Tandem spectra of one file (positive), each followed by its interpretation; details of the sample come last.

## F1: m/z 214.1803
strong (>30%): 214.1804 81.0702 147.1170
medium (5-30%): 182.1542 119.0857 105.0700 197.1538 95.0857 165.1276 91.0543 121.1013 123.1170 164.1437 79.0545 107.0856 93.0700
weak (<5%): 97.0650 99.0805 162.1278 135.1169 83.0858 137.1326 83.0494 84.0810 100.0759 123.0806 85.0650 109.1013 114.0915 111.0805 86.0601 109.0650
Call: Ion formula C12H24NO2+; adduct and structure open. (p = 1.00). Retention 451 s.
Peak assignments: 214.1804 precursor | 197.1538 C12H21O2+ (loss of NH3) | 182.1542 C11H20NO+ (loss of CH4O) | 165.1276 C11H17O+ (loss of CH7NO) | 164.1437 C11H18N+ (loss of CH6O2) | 162.1278 C11H16N+ (loss of CH8O2) | 147.1170 C11H15+ (loss of CH9NO2) | 137.1326 C10H17+ (loss of C2H7NO2) | 135.1169 C10H15+ (loss of C2H9NO2) | 123.1170 C9H15+ (loss of C3H9NO2) | 121.1013 C9H13+ (loss of C3H11NO2) | 119.0857 C9H11+ (loss of C3H13NO2) | 114.0915 C6H12NO+ | 111.0805 C7H11O+ | 109.1013 C8H13+ | 109.0650 C7H9O+ | 107.0856 C8H11+ | 105.0700 C8H9+ | 100.0759 C5H10NO+ | 99.0805 C6H11O+ | 97.0650 C6H9O+ | 95.0857 C7H11+ | 93.0700 C7H9+ | 91.0543 C7H7+ | 86.0601 C4H8NO+ | 85.0650 C5H9O+ | 84.0810 C5H10N+ | 83.0858 C6H11+ | 83.0494 C5H7O+ | 81.0702 C6H9+ | 79.0545 C6H7+

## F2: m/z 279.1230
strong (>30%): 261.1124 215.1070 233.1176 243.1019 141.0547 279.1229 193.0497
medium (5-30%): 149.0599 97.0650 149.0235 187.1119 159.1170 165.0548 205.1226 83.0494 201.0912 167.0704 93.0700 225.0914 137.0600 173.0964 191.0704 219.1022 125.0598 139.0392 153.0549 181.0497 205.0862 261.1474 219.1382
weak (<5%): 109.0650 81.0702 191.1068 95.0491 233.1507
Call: Ion formula C15H19O5+; adduct and structure open. (p = 1.00). Retention 453 s.
Peak assignments: 279.1229 precursor | 261.1124 C15H17O4+ (loss of H2O) | 243.1019 C15H15O3+ (loss of 2 H2O) | 233.1176 C14H17O3+ (loss of CH2O2) | 225.0914 C15H13O2+ (loss of 3 H2O) | 219.1022 C13H15O3+ (loss of C2H4O2) | 215.1070 C14H15O2+ (loss of CH2O2 + H2O) | 205.1226 C13H17O2+ (loss of C2H2O3) | 205.0862 C12H13O3+ (loss of C3H6O2) | 201.0912 C13H13O2+ (loss of C2H6O3) | 193.0497 C10H9O4+ (loss of C5H10O) | 191.1068 C12H15O2+ (loss of C3H4O3) | 191.0704 C11H11O3+ (loss of C4H8O2) | 187.1119 C13H15O+ (loss of C2H4O4) | 181.0497 C9H9O4+ (loss of C6H10O) | 173.0964 C12H13O+ | 167.0704 C9H11O3+ | 165.0548 C9H9O3+ | 159.1170 C12H15+ | 153.0549 C8H9O3+ | 149.0599 C9H9O2+ | 149.0235 C8H5O3+ | 141.0547 C7H9O3+ | 139.0392 C7H7O3+ | 137.0600 C8H9O2+ | 125.0598 C7H9O2+ | 109.0650 C7H9O+ | 97.0650 C6H9O+ | 95.0491 C6H7O+ | 93.0700 C7H9+ | 83.0494 C5H7O+ | 81.0702 C6H9+

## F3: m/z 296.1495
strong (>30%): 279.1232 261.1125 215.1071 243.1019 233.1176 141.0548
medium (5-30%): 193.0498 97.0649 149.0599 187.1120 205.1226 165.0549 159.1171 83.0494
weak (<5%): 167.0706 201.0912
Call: Level 3: related to the [M+NH4]+ ion of Ambrosic acid, C=C(C(=O)O)C1CC2(C)C(=O)CCC23OC1CC3C, with +O -H2 (+13.9793 Da). That gives C15H18O5 ([M+NH4]+). The scaffold is a hypothesis. Retention 453 s.
Peak assignments: 279.1232 C15H19O5+ (loss of NH3) | 261.1125 C15H17O4+ (loss of H2O + NH3) | 243.1019 C15H15O3+ (loss of 2 H2O + NH3) | 233.1176 C14H17O3+ (loss of CH5NO2) | 215.1071 C14H15O2+ (loss of CH7NO3) | 205.1226 C13H17O2+ (loss of C2H5NO3) | 201.0912 C13H13O2+ (loss of C2H9NO3) | 187.1120 C13H15O+ | 159.1171 C12H15+ | 141.0548 C7H9O3+

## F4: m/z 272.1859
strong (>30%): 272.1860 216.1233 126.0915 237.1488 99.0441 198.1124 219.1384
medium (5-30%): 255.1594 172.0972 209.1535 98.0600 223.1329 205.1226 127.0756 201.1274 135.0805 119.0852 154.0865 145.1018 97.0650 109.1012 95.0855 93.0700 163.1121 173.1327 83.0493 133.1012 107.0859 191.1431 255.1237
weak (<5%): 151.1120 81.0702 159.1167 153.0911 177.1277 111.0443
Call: Ion formula C14H26NO4+; adduct and structure open. (p = 0.97). Retention 454 s.
Peak assignments: 272.1860 precursor | 255.1594 C14H23O4+ (loss of NH3) | 237.1488 C14H21O3+ (loss of H2O + NH3) | 223.1329 C13H19O3+ (loss of CH7NO) | 219.1384 C14H19O2+ (loss of 2 H2O + NH3) | 216.1233 C10H18NO4+ (loss of C4H8) | 209.1535 C13H21O2+ (loss of CH5NO2) | 205.1226 C13H17O2+ (loss of CH9NO2) | 201.1274 C14H17O+ (loss of H9NO3) | 198.1124 C10H16NO3+ (loss of C4H10O) | 191.1431 C13H19O+ (loss of CH7NO3) | 177.1277 C12H17O+ (loss of C2H9NO3) | 173.1327 C13H17+ (loss of CH9NO4) | 172.0972 C8H14NO3+ | 163.1121 C11H15O+ | 159.1167 C12H15+ | 154.0865 C8H12NO2+ | 153.0911 C9H13O2+ | 151.1120 C10H15O+ | 145.1018 C11H13+ | 135.0805 C9H11O+ | 133.1012 C10H13+ | 127.0756 C7H11O2+ | 126.0915 C7H12NO+ | 119.0852 C9H11+ | 111.0443 C6H7O2+ | 109.1012 C8H13+ | 107.0859 C8H11+ | 99.0441 C5H7O2+ | 98.0600 C5H8NO+ | 97.0650 C6H9O+ | 95.0855 C7H11+ | 93.0700 C7H9+ | 83.0493 C5H7O+ | 81.0702 C6H9+

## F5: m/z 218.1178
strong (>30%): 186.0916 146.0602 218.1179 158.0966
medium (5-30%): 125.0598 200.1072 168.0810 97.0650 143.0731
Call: C13H16NO2+; most likely C13H15NO2 as [M+H]+. No structure assigned. (p = 0.77). Retention 458 s.
Peak assignments: 218.1179 precursor | 200.1072 C13H14NO+ (loss of H2O) | 186.0916 C12H12NO+ (loss of CH4O) | 168.0810 C12H10N+ (loss of CH6O2) | 158.0966 C11H12N+ (loss of C2H4O2) | 146.0602 C9H8NO+ (loss of C4H8O) | 125.0598 C7H9O2+ (loss of C6H7N) | 97.0650 C6H9O+

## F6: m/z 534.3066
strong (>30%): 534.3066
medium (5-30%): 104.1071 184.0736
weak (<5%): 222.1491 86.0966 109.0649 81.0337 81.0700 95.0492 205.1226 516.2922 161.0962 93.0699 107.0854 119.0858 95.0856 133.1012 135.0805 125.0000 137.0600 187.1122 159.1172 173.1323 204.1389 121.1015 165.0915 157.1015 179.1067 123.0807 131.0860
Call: Best formula C29H43NO8 as [M+H]+; not identified further. Retention 467 s.
Peak assignments: 534.3066 precursor | 222.1491 C13H20NO2+ | 205.1226 C13H17O2+ | 204.1389 C13H18NO+ | 187.1122 C13H15O+ | 184.0736 C9H12O4+• | 179.1067 C11H15O2+ | 173.1323 C13H17+ | 165.0915 C10H13O2+ | 161.0962 C11H13O+ | 159.1172 C12H15+ | 157.1015 C12H13+ | 137.0600 C8H9O2+ | 135.0805 C9H11O+ | 133.1012 C10H13+ | 131.0860 C10H11+ | 123.0807 C8H11O+ | 121.1015 C9H13+ | 119.0858 C9H11+ | 109.0649 C7H9O+ | 107.0854 C8H11+ | 104.1071 C5H14NO+ | 95.0856 C7H11+ | 95.0492 C6H7O+ | 93.0699 C7H9+ | 86.0966 C5H12N+ | 81.0700 C6H9+ | 81.0337 C5H5O+

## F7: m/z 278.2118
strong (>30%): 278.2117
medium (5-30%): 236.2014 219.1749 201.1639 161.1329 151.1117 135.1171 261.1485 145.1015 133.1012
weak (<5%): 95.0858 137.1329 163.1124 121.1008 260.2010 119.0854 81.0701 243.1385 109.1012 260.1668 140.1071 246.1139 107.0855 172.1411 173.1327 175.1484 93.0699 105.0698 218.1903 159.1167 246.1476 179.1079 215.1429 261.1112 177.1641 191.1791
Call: C17H28NO2+; most likely C17H27NO2 as [M+H]+. No structure assigned. (p = 0.90). Retention 475 s.
Peak assignments: 278.2117 precursor | 260.2010 C17H26NO+ (loss of H2O) | 236.2014 C15H26NO+ (loss of C2H2O) | 219.1749 C15H23O+ (loss of C2H5NO) | 218.1903 C15H24N+ (loss of C2H4O2) | 215.1429 C15H19O+ (loss of C2H9NO) | 201.1639 C15H21+ (loss of C2H7NO2) | 191.1791 C14H23+ (loss of C3H5NO2) | 177.1641 C13H21+ | 175.1484 C13H19+ | 173.1327 C13H17+ | 163.1124 C11H15O+ | 161.1329 C12H17+ | 159.1167 C12H15+ | 151.1117 C10H15O+ | 145.1015 C11H13+ | 140.1071 C8H14NO+ | 137.1329 C10H17+ | 135.1171 C10H15+ | 133.1012 C10H13+ | 121.1008 C9H13+ | 119.0854 C9H11+ | 109.1012 C8H13+ | 107.0855 C8H11+ | 105.0698 C8H9+ | 95.0858 C7H11+ | 93.0699 C7H9+ | 81.0701 C6H9+

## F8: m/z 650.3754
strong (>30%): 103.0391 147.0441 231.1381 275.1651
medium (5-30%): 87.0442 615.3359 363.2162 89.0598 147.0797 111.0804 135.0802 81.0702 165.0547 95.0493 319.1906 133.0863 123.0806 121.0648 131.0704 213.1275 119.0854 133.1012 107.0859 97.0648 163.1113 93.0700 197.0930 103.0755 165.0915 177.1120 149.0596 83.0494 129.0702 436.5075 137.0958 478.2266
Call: C31H56NO13+; most likely C31H52O13 as [M+NH4]+. No structure assigned. (p = 0.96). Retention 475 s.
Peak assignments: 319.1906 C19H27O4+ | 275.1651 C17H23O3+ | 231.1381 C15H19O2+ | 213.1275 C15H17O+ | 177.1120 C8H17O4+ | 165.0915 C10H13O2+ | 165.0547 C9H9O3+ | 163.1113 C11H15O+ | 149.0596 C9H9O2+ | 147.0797 C10H11O+ | 147.0441 C9H7O2+ | 137.0958 C9H13O+ | 135.0802 C9H11O+ | 133.1012 C10H13+ | 133.0863 C6H13O3+ | 131.0704 C6H11O3+ | 129.0702 C10H9+ | 123.0806 C8H11O+ | 121.0648 C8H9O+ | 119.0854 C9H11+ | 111.0804 C7H11O+ | 107.0859 C8H11+ | 103.0755 C5H11O2+ | 103.0391 C4H7O3+ | 97.0648 C6H9O+ | 95.0493 C6H7O+ | 93.0700 C7H9+ | 89.0598 C4H9O2+ | 87.0442 C4H7O2+ | 83.0494 C5H7O+ | 81.0702 C6H9+

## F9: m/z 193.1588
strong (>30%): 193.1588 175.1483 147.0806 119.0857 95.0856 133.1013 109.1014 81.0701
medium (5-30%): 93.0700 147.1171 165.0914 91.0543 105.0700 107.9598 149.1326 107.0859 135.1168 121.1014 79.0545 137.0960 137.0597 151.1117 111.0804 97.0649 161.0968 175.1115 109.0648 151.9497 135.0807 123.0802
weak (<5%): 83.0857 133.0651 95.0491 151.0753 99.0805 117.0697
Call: Ion formula C13H21O+; adduct and structure open. (p = 1.00). Retention 479 s.
Peak assignments: 193.1588 precursor | 175.1483 C13H19+ (loss of H2O) | 151.1117 C10H15O+ (loss of C3H6) | 149.1326 C11H17+ (loss of C2H4O) | 147.1171 C11H15+ (loss of C2H6O) | 137.0960 C9H13O+ (loss of C4H8) | 135.1168 C10H15+ (loss of C3H6O) | 135.0807 C9H11O+ (loss of C4H10) | 133.1013 C10H13+ (loss of C3H8O) | 123.0802 C8H11O+ (loss of C5H10) | 121.1014 C9H13+ (loss of C4H8O) | 119.0857 C9H11+ (loss of C4H10O) | 111.0804 C7H11O+ (loss of C6H10) | 109.1014 C8H13+ (loss of C5H8O) | 109.0648 C7H9O+ (loss of C6H12) | 107.0859 C8H11+ (loss of C5H10O) | 105.0700 C8H9+ (loss of C5H12O) | 99.0805 C6H11O+ (loss of C7H10) | 97.0649 C6H9O+ (loss of C7H12) | 95.0856 C7H11+ (loss of C6H10O) | 95.0491 C6H7O+ (loss of C7H14) | 93.0700 C7H9+ | 91.0543 C7H7+ | 83.0857 C6H11+ | 81.0701 C6H9+ | 79.0545 C6H7+

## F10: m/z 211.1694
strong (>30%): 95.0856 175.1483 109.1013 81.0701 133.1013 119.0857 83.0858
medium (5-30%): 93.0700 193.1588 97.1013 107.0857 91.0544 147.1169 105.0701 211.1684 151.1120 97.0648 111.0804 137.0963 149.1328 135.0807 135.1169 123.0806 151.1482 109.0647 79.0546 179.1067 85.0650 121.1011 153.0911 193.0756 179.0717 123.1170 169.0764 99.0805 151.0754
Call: Ion formula C13H23O2+; adduct and structure open. (p = 1.00). Retention 479 s.
Peak assignments: 211.1684 precursor | 193.1588 C13H21O+ (loss of H2O) | 175.1483 C13H19+ (loss of 2 H2O) | 153.0911 C9H13O2+ (loss of C4H10) | 151.1482 C11H19+ (loss of C2H4O2) | 151.1120 C10H15O+ (loss of C3H8O) | 149.1328 C11H17+ (loss of C2H6O2) | 147.1169 C11H15+ (loss of C2H8O2) | 137.0963 C9H13O+ (loss of C4H10O) | 135.1169 C10H15+ (loss of C3H8O2) | 133.1013 C10H13+ (loss of C3H10O2) | 123.1170 C9H15+ (loss of C4H8O2) | 123.0806 C8H11O+ (loss of C5H12O) | 121.1011 C9H13+ (loss of C4H10O2) | 111.0804 C7H11O+ | 109.1013 C8H13+ | 109.0647 C7H9O+ | 107.0857 C8H11+ | 105.0701 C8H9+ | 99.0805 C6H11O+ | 97.1013 C7H13+ | 97.0648 C6H9O+ | 95.0856 C7H11+ | 93.0700 C7H9+ | 91.0544 C7H7+ | 85.0650 C5H9O+ | 83.0858 C6H11+ | 81.0701 C6H9+ | 79.0546 C6H7+

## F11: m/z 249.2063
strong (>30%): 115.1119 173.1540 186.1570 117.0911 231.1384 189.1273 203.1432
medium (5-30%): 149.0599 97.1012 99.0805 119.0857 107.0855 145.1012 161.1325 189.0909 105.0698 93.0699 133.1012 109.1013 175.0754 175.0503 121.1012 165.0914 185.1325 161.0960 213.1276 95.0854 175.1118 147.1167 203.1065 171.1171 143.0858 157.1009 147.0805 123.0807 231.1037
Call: C13H29O4+; most likely C13H28O4 as [M+H]+. No structure assigned. Class: Organooxygen compounds. (p = 0.95). Retention 480 s.
Peak assignments: 173.1540 C10H21O2+ (loss of C3H8O2) | 161.1325 C12H17+ (loss of CH12O4) | 147.1167 C11H15+ | 133.1012 C10H13+ | 123.0807 C8H11O+ | 121.1012 C9H13+ | 119.0857 C9H11+ | 117.0911 C6H13O2+ | 115.1119 C7H15O+ | 109.1013 C8H13+ | 107.0855 C8H11+ | 105.0698 C8H9+ | 99.0805 C6H11O+ | 97.1012 C7H13+ | 95.0854 C7H11+ | 93.0699 C7H9+

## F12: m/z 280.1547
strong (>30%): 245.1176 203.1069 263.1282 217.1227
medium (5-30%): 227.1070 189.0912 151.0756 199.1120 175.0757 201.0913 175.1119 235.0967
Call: C15H22NO4+; most likely C15H18O4 as [M+NH4]+. No structure assigned. (p = 0.99). Retention 482 s.
Peak assignments: 263.1282 C15H19O4+ (loss of NH3) | 245.1176 C15H17O3+ (loss of H2O + NH3) | 235.0967 C13H15O4+ (loss of C2H7N) | 227.1070 C15H15O2+ (loss of 2 H2O + NH3) | 217.1227 C14H17O2+ (loss of CH5NO2) | 203.1069 C13H15O2+ (loss of C2H7NO2) | 201.0913 C13H13O2+ (loss of C2H9NO2) | 199.1120 C14H15O+ (loss of CH7NO3) | 189.0912 C12H13O2+ (loss of C3H9NO2) | 175.1119 C12H15O+ | 175.0757 C11H11O2+ | 151.0756 C9H11O2+

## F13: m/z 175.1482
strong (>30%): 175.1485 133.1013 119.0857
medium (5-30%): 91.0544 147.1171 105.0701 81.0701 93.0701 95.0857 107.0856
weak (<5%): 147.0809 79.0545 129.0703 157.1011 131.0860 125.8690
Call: Ion formula C13H19+; adduct and structure open. (p = 1.00). Retention 488 s.
Peak assignments: 175.1485 precursor | 147.1171 C11H15+ (loss of C2H4) | 133.1013 C10H13+ (loss of C3H6) | 131.0860 C10H11+ (loss of C3H8) | 119.0857 C9H11+ (loss of C4H8) | 107.0856 C8H11+ (loss of C5H8) | 105.0701 C8H9+ (loss of C5H10) | 95.0857 C7H11+ (loss of C6H8) | 93.0701 C7H9+ (loss of C6H10) | 91.0544 C7H7+ (loss of C6H12) | 81.0701 C6H9+ (loss of C7H10) | 79.0545 C6H7+ (loss of C7H12)

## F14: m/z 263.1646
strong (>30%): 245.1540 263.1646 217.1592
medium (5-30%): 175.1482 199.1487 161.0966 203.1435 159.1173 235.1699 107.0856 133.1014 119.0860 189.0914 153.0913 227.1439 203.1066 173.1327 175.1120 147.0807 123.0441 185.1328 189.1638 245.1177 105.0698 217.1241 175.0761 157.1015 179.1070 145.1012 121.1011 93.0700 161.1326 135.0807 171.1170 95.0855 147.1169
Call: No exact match. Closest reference: parthenolide, C=C1C(=O)OC2C1CCC(C)=CCCC1(C)OC21 ([M+H]+ 249.1485), shifted by +14.0157 (+CH2). Likely C16H22O3, observed as [M+H]+. Probably one more CH2 (methylated form or homolog); the site is not known. The link is tentative. Retention 494 s.
Peak assignments: 263.1646 precursor | 245.1540 C16H21O2+ (loss of H2O) | 227.1439 C16H19O+ (loss of 2 H2O) | 217.1592 C15H21O+ (loss of CH2O2) | 203.1435 C14H19O+ (loss of C2H4O2) | 203.1066 C13H15O2+ (loss of C3H8O) | 199.1487 C15H19+ (loss of CH2O2 + H2O) | 189.1638 C14H21+ (loss of C2H2O3) | 189.0914 C12H13O2+ (loss of C4H10O) | 185.1328 C14H17+ (loss of C2H6O3) | 175.1482 C13H19+ (loss of C3H4O3) | 175.1120 C12H15O+ (loss of C4H8O2) | 175.0761 C11H11O2+ (loss of C5H12O) | 173.1327 C13H17+ (loss of C3H6O3) | 171.1170 C13H15+ (loss of C3H8O3) | 161.1326 C12H17+ | 161.0966 C11H13O+ | 159.1173 C12H15+ | 157.1015 C12H13+ | 147.1169 C11H15+ | 147.0807 C10H11O+ | 145.1012 C11H13+ | 135.0807 C9H11O+ | 133.1014 C10H13+ | 121.1011 C9H13+ | 119.0860 C9H11+ | 107.0856 C8H11+ | 105.0698 C8H9+ | 95.0855 C7H11+ | 93.0700 C7H9+

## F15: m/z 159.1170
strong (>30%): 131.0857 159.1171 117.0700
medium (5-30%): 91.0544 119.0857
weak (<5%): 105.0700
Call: Ion formula C12H15+; adduct and structure open. (p = 0.99). Retention 498 s.
Peak assignments: 159.1171 precursor | 131.0857 C10H11+ (loss of C2H4) | 119.0857 C9H11+ (loss of C3H4) | 117.0700 C9H9+ (loss of C3H6) | 105.0700 C8H9+ (loss of C4H6) | 91.0544 C7H7+ (loss of C5H8)

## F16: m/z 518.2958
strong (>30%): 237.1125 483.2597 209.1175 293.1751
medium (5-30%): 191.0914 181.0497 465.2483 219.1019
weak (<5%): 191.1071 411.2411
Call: C25H44NO10+; most likely C25H40O10 as [M+NH4]+. No structure assigned. (p = 0.90). Retention 500 s.
Peak assignments: 483.2597 C25H39O9+ (loss of H2O + NH3) | 465.2483 C25H37O8+ (loss of 2 H2O + NH3) | 293.1751 C17H25O4+ | 237.1125 C13H17O4+ | 219.1019 C13H15O3+ | 209.1175 C12H17O3+ | 191.1071 C12H15O2+ | 191.0914 C8H15O5+ | 181.0497 C9H9O4+

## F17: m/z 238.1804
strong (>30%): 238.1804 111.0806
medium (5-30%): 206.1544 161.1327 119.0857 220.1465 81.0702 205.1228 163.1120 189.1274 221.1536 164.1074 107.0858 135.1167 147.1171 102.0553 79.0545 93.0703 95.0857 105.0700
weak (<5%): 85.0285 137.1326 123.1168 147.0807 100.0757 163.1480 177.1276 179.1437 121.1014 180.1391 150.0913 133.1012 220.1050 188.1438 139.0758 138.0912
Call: Ion formula C14H24NO2+; adduct and structure open. (p = 0.95). Retention 502 s.
Peak assignments: 238.1804 precursor | 221.1536 C14H21O2+ (loss of NH3) | 220.1465 C14H20O2+• | 206.1544 C13H20NO+ (loss of CH4O) | 189.1274 C13H17O+ (loss of CH7NO) | 188.1438 C13H18N+ (loss of CH6O2) | 180.1391 C11H18NO+ (loss of C3H6O) | 179.1437 C12H19O+ (loss of C2H5NO) | 177.1276 C12H17O+ (loss of C2H7NO) | 164.1074 C10H14NO+ (loss of C4H10O) | 163.1480 C12H19+ (loss of C2H5NO2) | 163.1120 C11H15O+ (loss of C3H9NO) | 161.1327 C12H17+ (loss of C2H7NO2) | 150.0913 C9H12NO+ (loss of C5H12O) | 147.1171 C11H15+ (loss of C3H9NO2) | 139.0758 C8H11O2+ (loss of C6H13N) | 138.0912 C8H12NO+ | 137.1326 C10H17+ | 135.1167 C10H15+ | 133.1012 C10H13+ | 123.1168 C9H15+ | 121.1014 C9H13+ | 119.0857 C9H11+ | 111.0806 C7H11O+ | 107.0858 C8H11+ | 105.0700 C8H9+ | 102.0553 C4H8NO2+ | 100.0757 C5H10NO+ | 95.0857 C7H11+ | 93.0703 C7H9+ | 85.0285 C4H5O2+ | 81.0702 C6H9+ | 79.0545 C6H7+

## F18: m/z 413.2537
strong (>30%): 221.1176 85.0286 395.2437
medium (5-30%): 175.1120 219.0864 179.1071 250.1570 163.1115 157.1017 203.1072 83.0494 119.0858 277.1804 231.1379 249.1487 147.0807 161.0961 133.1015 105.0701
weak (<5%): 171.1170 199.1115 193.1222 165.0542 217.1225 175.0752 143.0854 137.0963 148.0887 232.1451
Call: Tentative composition C22H37O7+. (p = 0.80). Retention 518 s.
Peak assignments: 395.2437 C22H35O6+ (loss of H2O) | 277.1804 C17H25O3+ | 250.1570 C15H22O3+• | 249.1487 C15H21O3+ | 221.1176 C13H17O3+ | 219.0864 C9H15O6+ | 217.1225 C14H17O2+ | 203.1072 C13H15O2+ | 199.1115 C14H15O+ | 193.1222 C12H17O2+ | 179.1071 C11H15O2+ | 175.1120 C12H15O+ | 175.0752 C11H11O2+ | 171.1170 C13H15+ | 165.0542 C9H9O3+ | 163.1115 C11H15O+ | 161.0961 C11H13O+ | 157.1017 C12H13+ | 147.0807 C10H11O+ | 143.0854 C11H11+ | 137.0963 C9H13O+ | 133.1015 C10H13+ | 119.0858 C9H11+ | 105.0701 C8H9+ | 85.0286 C4H5O2+ | 83.0494 C5H7O+

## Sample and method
Source given for the study: Ocean Environmental Samples
Instrument: Q Exactive
Method: Q Exactive LC-MS
Dataset: 220420 PlumesBlooms EnvMetabOrbi
